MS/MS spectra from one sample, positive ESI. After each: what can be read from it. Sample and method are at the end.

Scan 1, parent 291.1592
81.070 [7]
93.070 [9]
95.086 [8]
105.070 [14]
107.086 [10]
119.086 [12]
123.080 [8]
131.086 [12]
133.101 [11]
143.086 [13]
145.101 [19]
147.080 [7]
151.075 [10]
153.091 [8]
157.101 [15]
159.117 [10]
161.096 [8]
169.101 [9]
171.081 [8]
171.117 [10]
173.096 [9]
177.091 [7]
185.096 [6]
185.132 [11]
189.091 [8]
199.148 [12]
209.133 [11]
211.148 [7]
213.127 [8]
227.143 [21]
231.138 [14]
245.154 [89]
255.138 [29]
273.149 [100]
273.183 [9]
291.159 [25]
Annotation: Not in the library, but it fragments like 14-Hydroxy-Parthenolide (C=C1C(=O)OC2C1CCC(CO)=CCCC1(C)OC21) offset by +26.0157 = +C2H2. Formula C17H22O4, [M+H]+. The link is tentative. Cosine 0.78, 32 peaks. Eluted at 8.2 min.
Peak formulas, by exact mass: m/z 291.159 C17H23O4+ precursor; m/z 273.149 C17H21O3+ (loss of H2O); m/z 255.138 C17H19O2+ (loss of 2 H2O); m/z 245.154 C16H21O2+ (loss of CH2O2); m/z 231.138 C15H19O2+ (loss of C2H4O2); m/z 227.143 C16H19O+ (loss of CH2O2 + H2O); m/z 213.127 C15H17O+ (loss of C2H6O3); m/z 209.133 C16H17+ (loss of CH6O4); m/z 199.148 C15H19+ (loss of C2H4O4); m/z 189.091 C12H13O2+ (loss of C5H10O2); m/z 185.132 C14H17+ (loss of C3H6O4); m/z 185.096 C13H13O+ (loss of C4H10O3); m/z 177.091 C11H13O2+ (loss of C6H10O2); m/z 173.096 C12H13O+ (loss of C5H10O3); m/z 171.117 C13H15+ (loss of C4H8O4); m/z 171.081 C12H11O+ (loss of C5H12O3); m/z 169.101 C13H13+ (loss of C4H10O4); m/z 161.096 C11H13O+ (loss of C6H10O3); m/z 159.117 C12H15+ (loss of C5H8O4); m/z 157.101 C12H13+ (loss of C5H10O4); m/z 147.080 C10H11O+ (loss of C7H12O3); m/z 145.101 C11H13+ (loss of C6H10O4); m/z 143.086 C11H11+ (loss of C6H12O4); m/z 133.101 C10H13+ (loss of C7H10O4); m/z 131.086 C10H11+ (loss of C7H12O4); m/z 123.080 C8H11O+ (loss of C9H12O3); m/z 119.086 C9H11+ (loss of C8H12O4); m/z 107.086 C8H11+ (loss of C9H12O4); m/z 105.070 C8H9+ (loss of C9H14O4); m/z 93.070 C7H9+ (loss of C10H14O4); m/z 81.070 C6H9+

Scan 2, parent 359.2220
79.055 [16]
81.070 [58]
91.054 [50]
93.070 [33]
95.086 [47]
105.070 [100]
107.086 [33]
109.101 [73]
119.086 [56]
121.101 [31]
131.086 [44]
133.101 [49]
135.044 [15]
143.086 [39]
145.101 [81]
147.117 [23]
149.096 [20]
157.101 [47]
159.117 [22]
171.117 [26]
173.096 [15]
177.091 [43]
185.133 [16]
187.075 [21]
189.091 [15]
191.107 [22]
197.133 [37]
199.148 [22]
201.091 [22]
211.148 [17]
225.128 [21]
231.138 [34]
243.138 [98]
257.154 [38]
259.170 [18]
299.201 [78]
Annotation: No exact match. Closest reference: FA 20:5;O ([M+H-H2O]+ 301.2162), shifted by +58.0055 (+C2H2O2). That gives C22H31O4+. The link is tentative. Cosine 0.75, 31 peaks. Eluted at 10.3 min.
Peak formulas, by exact mass: m/z 299.201 C20H27O2+ (loss of C2H4O2); m/z 259.170 C17H23O2+ (loss of C5H8O2); m/z 257.154 C17H21O2+ (loss of C5H10O2); m/z 243.138 C16H19O2+ (loss of C6H12O2); m/z 231.138 C15H19O2+ (loss of C7H12O2); m/z 201.091 C13H13O2+ (loss of C9H18O2); m/z 199.148 C15H19+ (loss of C7H12O4); m/z 197.133 C15H17+ (loss of C7H14O4); m/z 191.107 C12H15O2+ (loss of C10H16O2); m/z 189.091 C12H13O2+ (loss of C10H18O2); m/z 187.075 C12H11O2+ (loss of C10H20O2); m/z 185.133 C14H17+ (loss of C8H14O4); m/z 177.091 C11H13O2+ (loss of C11H18O2); m/z 171.117 C13H15+ (loss of C9H16O4); m/z 159.117 C12H15+; m/z 157.101 C12H13+; m/z 147.117 C11H15+; m/z 145.101 C11H13+; m/z 143.086 C11H11+; m/z 133.101 C10H13+; m/z 131.086 C10H11+; m/z 121.101 C9H13+; m/z 119.086 C9H11+; m/z 109.101 C8H13+; m/z 107.086 C8H11+; m/z 105.070 C8H9+; m/z 95.086 C7H11+; m/z 93.070 C7H9+; m/z 91.054 C7H7+; m/z 81.070 C6H9+; m/z 79.055 C6H7+

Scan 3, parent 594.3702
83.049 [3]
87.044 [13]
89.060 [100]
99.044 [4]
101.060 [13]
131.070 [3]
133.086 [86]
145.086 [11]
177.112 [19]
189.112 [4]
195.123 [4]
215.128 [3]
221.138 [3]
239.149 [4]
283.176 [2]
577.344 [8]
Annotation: Likely formula C25H52O14 ([M+NH4]+, ion C25H56NO14+). Class: Glycerolipids. Confidence 0.97. Eluted at 4.3 min.
Peak formulas, by exact mass: m/z 577.344 C25H53O14+ (loss of NH3); m/z 239.149 C10H23O6+; m/z 195.123 C8H19O5+; m/z 189.112 C9H17O4+; m/z 177.112 C8H17O4+; m/z 145.086 C7H13O3+; m/z 133.086 C6H13O3+; m/z 101.060 C5H9O2+; m/z 89.060 C4H9O2+; m/z 87.044 C4H7O2+
Candidates for C25H52O14 [M+NH4]+, with the chance of each: OCCOCCOCCOCCOCCOCCOCC(O)COCCOCCOCCOCCOCCO (in silico), p=0.07; OCCOCCOCCOCCOCCOCCOCCOCCOCCOCCOCCOCC(O)CO (in silico), p=0.05; COC(O)COCCOCCOCCOCCOCCOCCOCCOCCOCCOCCOCCO, p=0.04; OCCOCCOCCOCCOCCOCCOCCOCC(O)COCCOCCOCCOCCO (in silico), p=0.03; not listed, p=0.81

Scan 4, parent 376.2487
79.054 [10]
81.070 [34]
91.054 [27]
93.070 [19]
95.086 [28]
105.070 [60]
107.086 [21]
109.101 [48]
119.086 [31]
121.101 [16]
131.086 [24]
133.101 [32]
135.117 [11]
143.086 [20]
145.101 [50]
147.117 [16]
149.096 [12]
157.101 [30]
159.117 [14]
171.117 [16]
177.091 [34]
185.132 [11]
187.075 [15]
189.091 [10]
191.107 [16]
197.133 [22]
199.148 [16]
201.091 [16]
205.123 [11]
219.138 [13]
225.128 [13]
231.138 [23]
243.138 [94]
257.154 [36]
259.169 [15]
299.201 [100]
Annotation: The ion is C22H34NO4+. Confidence 1.00. Eluted at 10.6 min.
Peak formulas, by exact mass: m/z 299.201 C20H27O2+ (loss of C2H7NO2); m/z 259.169 C17H23O2+ (loss of C5H11NO2); m/z 257.154 C17H21O2+ (loss of C5H13NO2); m/z 243.138 C16H19O2+ (loss of C6H15NO2); m/z 231.138 C15H19O2+ (loss of C7H15NO2); m/z 219.138 C14H19O2+ (loss of C8H15NO2); m/z 205.123 C13H17O2+ (loss of C9H17NO2); m/z 201.091 C13H13O2+ (loss of C9H21NO2); m/z 199.148 C15H19+ (loss of C7H15NO4); m/z 197.133 C15H17+ (loss of C7H17NO4); m/z 191.107 C12H15O2+ (loss of C10H19NO2); m/z 189.091 C12H13O2+ (loss of C10H21NO2); m/z 187.075 C12H11O2+ (loss of C10H23NO2); m/z 185.132 C14H17+ (loss of C8H17NO4); m/z 177.091 C11H13O2+ (loss of C11H21NO2); m/z 171.117 C13H15+; m/z 159.117 C12H15+; m/z 157.101 C12H13+; m/z 149.096 C10H13O+; m/z 147.117 C11H15+; m/z 145.101 C11H13+; m/z 143.086 C11H11+; m/z 135.117 C10H15+; m/z 133.101 C10H13+; m/z 131.086 C10H11+; m/z 121.101 C9H13+; m/z 119.086 C9H11+; m/z 109.101 C8H13+; m/z 107.086 C8H11+; m/z 105.070 C8H9+; m/z 95.086 C7H11+; m/z 93.070 C7H9+; m/z 91.054 C7H7+; m/z 81.070 C6H9+; m/z 79.054 C6H7+

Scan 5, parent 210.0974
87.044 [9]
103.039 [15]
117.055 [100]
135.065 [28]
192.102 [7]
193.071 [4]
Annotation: Likely formula C7H12O6 ([M+NH4]+, ion C7H16NO6+). Confidence 0.96. Eluted at 2.3 min.
Peak formulas, by exact mass: m/z 193.071 C7H13O6+ (loss of NH3); m/z 135.065 C5H11O4+ (loss of C2H5NO2); m/z 117.055 C5H9O3+ (loss of C2H7NO3); m/z 103.039 C4H7O3+ (loss of C3H9NO3); m/z 87.044 C4H7O2+ (loss of C3H9NO4)

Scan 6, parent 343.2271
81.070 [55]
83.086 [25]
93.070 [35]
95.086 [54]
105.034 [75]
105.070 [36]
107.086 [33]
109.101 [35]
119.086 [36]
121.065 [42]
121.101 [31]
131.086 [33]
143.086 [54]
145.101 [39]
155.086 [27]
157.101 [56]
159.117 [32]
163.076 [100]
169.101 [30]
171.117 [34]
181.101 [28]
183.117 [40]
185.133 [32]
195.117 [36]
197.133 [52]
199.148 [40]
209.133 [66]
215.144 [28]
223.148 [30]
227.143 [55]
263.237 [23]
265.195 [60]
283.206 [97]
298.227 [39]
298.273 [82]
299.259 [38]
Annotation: The ion is C22H31O3+. Confidence 1.00. Eluted at 10.6 min.
Peak formulas, by exact mass: m/z 283.206 C20H27O+ (loss of C2H4O2); m/z 265.195 C20H25+ (loss of C2H6O3); m/z 227.143 C16H19O+ (loss of C6H12O2); m/z 223.148 C17H19+ (loss of C5H12O3); m/z 215.144 C15H19O+ (loss of C7H12O2); m/z 209.133 C16H17+ (loss of C6H14O3); m/z 199.148 C15H19+ (loss of C7H12O3); m/z 197.133 C15H17+ (loss of C7H14O3); m/z 195.117 C15H15+ (loss of C7H16O3); m/z 185.133 C14H17+ (loss of C8H14O3); m/z 183.117 C14H15+ (loss of C8H16O3); m/z 181.101 C14H13+ (loss of C8H18O3); m/z 171.117 C13H15+ (loss of C9H16O3); m/z 169.101 C13H13+ (loss of C9H18O3); m/z 163.076 C10H11O2+ (loss of C12H20O); m/z 159.117 C12H15+ (loss of C10H16O3); m/z 157.101 C12H13+ (loss of C10H18O3); m/z 155.086 C12H11+ (loss of C10H20O3); m/z 145.101 C11H13+ (loss of C11H18O3); m/z 143.086 C11H11+; m/z 131.086 C10H11+; m/z 121.101 C9H13+; m/z 121.065 C8H9O+; m/z 119.086 C9H11+; m/z 109.101 C8H13+; m/z 107.086 C8H11+; m/z 105.070 C8H9+; m/z 105.034 C7H5O+; m/z 95.086 C7H11+; m/z 93.070 C7H9+; m/z 83.086 C6H11+; m/z 81.070 C6H9+

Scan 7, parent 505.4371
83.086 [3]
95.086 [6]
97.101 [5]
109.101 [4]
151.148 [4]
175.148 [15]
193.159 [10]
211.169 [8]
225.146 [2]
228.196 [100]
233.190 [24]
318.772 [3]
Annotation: Formula C31H56N2O3 ([M+H]+), rings plus double bonds: 5. No structure assigned. Eluted at 11.9 min.
Peak formulas, by exact mass: m/z 233.190 C16H25O+; m/z 228.196 C13H26NO2+; m/z 211.169 C13H23O2+; m/z 193.159 C13H21O+; m/z 175.148 C13H19+; m/z 109.101 C8H13+; m/z 97.101 C7H13+; m/z 95.086 C7H11+

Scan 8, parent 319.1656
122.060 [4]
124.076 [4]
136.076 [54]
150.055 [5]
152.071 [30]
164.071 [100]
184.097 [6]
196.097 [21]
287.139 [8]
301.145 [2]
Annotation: Likely formula C17H22N2O4 ([M+H]+, ion C17H23N2O4+). Confidence 0.92. Eluted at 6.0 min.
Peak formulas, by exact mass: m/z 287.139 C16H19N2O3+ (loss of CH4O); m/z 196.097 C10H14NO3+ (loss of C7H9NO); m/z 184.097 C9H14NO3+ (loss of C8H9NO); m/z 164.071 C9H10NO2+ (loss of C8H13NO2); m/z 152.071 C8H10NO2+ (loss of C9H13NO2); m/z 150.055 C8H8NO2+ (loss of C9H15NO2); m/z 136.076 C8H10NO+ (loss of C9H13NO3); m/z 122.060 C7H8NO+ (loss of C10H15NO3)

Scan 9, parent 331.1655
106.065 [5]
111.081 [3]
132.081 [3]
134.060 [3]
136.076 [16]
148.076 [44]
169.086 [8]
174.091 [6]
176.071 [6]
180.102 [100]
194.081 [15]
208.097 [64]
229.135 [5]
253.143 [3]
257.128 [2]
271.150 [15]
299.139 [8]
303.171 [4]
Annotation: The ion is C18H23N2O4+. Confidence 1.00. Eluted at 7.0 min.
Peak formulas, by exact mass: m/z 303.171 C17H23N2O3+ (loss of CO); m/z 299.139 C17H19N2O3+ (loss of CH4O); m/z 229.135 C14H17N2O+ (loss of C4H6O3); m/z 208.097 C11H14NO3+ (loss of C7H9NO); m/z 194.081 C10H12NO3+ (loss of C8H11NO); m/z 180.102 C10H14NO2+ (loss of C8H9NO2); m/z 176.071 C10H10NO2+ (loss of C8H13NO2); m/z 174.091 C11H12NO+ (loss of C7H11NO3); m/z 169.086 C9H13O3+ (loss of C9H10N2O); m/z 148.076 C9H10NO+ (loss of C9H13NO3); m/z 136.076 C8H10NO+ (loss of C10H13NO3); m/z 106.065 C7H8N+

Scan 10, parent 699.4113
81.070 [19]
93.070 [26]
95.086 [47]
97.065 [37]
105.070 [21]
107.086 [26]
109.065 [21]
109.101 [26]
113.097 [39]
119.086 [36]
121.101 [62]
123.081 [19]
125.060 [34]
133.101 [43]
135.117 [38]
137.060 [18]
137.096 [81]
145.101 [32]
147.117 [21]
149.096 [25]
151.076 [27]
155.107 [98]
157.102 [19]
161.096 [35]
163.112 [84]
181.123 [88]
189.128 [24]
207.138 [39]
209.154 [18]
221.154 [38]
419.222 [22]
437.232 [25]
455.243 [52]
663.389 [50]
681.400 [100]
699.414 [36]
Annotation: Ion formula probably C40H59O10+. Confidence 0.89. Eluted at 7.2 min.
Peak formulas, by exact mass: m/z 699.414 C40H59O10+ precursor; m/z 681.400 C40H57O9+ (loss of H2O); m/z 663.389 C40H55O8+ (loss of 2 H2O); m/z 455.243 C27H35O6+; m/z 437.232 C27H33O5+; m/z 419.222 C27H31O4+; m/z 221.154 C14H21O2+; m/z 209.154 C13H21O2+; m/z 207.138 C13H19O2+; m/z 189.128 C13H17O+; m/z 181.123 C11H17O2+; m/z 163.112 C11H15O+; m/z 161.096 C11H13O+; m/z 157.102 C12H13+; m/z 155.107 C9H15O2+; m/z 151.076 C9H11O2+; m/z 149.096 C10H13O+; m/z 147.117 C11H15+; m/z 145.101 C11H13+; m/z 137.096 C9H13O+; m/z 137.060 C8H9O2+; m/z 135.117 C10H15+; m/z 133.101 C10H13+; m/z 125.060 C7H9O2+; m/z 123.081 C8H11O+; m/z 121.101 C9H13+; m/z 119.086 C9H11+; m/z 113.097 C7H13O+; m/z 109.101 C8H13+; m/z 109.065 C7H9O+; m/z 107.086 C8H11+; m/z 105.070 C8H9+; m/z 97.065 C6H9O+; m/z 95.086 C7H11+; m/z 93.070 C7H9+; m/z 81.070 C6H9+

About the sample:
Source given for the study: environmental samples
Mass spectrometer: Q Exactive
Study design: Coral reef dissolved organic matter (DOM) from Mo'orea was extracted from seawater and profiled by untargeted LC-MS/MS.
Material: seawater DOM (PPL extract)
Method: Q Exactive LC-MS/MS, PPL extract
Setting: coral reef, Mo'orea
Data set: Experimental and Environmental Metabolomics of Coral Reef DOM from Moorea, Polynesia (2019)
